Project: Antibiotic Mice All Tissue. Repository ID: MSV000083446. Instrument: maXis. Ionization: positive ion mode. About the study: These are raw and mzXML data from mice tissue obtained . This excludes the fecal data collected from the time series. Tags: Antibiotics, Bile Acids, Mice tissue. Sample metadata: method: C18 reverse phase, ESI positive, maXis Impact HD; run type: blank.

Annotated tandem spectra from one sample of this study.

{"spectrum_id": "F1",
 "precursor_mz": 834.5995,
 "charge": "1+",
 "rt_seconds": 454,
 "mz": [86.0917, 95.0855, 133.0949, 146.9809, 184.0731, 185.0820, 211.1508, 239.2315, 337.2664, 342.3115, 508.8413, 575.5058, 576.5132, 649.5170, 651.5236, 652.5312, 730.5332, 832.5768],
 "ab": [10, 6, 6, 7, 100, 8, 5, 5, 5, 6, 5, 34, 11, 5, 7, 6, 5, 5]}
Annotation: [M+H]+ of PC 40:6, C48H84NO8P.
Peaks:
95.0855 C7H11+

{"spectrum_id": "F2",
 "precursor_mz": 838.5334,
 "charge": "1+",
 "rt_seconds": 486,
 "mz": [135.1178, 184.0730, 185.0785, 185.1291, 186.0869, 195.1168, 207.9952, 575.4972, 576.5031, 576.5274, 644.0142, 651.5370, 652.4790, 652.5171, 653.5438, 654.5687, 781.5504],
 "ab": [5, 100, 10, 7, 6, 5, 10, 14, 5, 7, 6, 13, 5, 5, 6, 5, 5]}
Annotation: Precursor ion composition C49H77NO8P+; no structure assigned.
Peaks:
195.1168 C15H15+

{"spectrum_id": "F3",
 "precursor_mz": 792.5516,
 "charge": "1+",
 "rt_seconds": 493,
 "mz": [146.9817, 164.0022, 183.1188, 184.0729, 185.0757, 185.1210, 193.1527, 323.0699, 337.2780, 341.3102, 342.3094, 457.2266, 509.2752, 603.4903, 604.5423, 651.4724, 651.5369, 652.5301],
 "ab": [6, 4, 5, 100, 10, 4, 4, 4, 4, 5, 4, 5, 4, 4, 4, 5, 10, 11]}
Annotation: Composition C45H79NO8P+; not identified further.
Peaks:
651.4724 C38H68O6P+ (C7H11NO2 lost)
651.5369 C43H71O4+ (C2H8NO4P lost)

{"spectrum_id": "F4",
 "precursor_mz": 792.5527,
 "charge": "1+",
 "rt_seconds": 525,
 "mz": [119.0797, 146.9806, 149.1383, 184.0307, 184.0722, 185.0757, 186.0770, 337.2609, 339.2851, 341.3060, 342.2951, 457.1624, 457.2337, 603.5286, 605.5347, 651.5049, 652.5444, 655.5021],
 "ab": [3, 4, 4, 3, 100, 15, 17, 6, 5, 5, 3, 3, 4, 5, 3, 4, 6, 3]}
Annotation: Best ion formula, uncertain: C45H79NO8P+.
Peaks:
341.3060 C21H41O3+
652.5444 C39H75NO4P+ (C6H4O4 lost)

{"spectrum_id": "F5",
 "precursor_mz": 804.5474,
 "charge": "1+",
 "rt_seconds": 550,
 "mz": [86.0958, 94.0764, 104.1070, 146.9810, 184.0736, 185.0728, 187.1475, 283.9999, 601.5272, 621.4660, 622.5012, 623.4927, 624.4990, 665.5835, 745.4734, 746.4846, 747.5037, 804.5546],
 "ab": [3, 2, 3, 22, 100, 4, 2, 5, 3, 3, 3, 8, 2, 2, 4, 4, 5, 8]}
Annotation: [M+H]+ of PC 38:7, C46H78NO8P.

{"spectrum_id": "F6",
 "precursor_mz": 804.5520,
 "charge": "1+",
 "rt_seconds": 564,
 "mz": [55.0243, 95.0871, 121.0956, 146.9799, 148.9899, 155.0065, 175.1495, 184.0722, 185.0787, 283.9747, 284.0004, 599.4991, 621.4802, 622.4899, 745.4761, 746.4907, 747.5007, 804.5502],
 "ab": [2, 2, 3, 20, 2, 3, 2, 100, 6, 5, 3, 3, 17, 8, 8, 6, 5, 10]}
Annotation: [M+H]+ of PC 38:7, C46H78NO8P.
Peaks:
745.4761 C43H70O8P+ (C3H9N lost)
804.5502 precursor
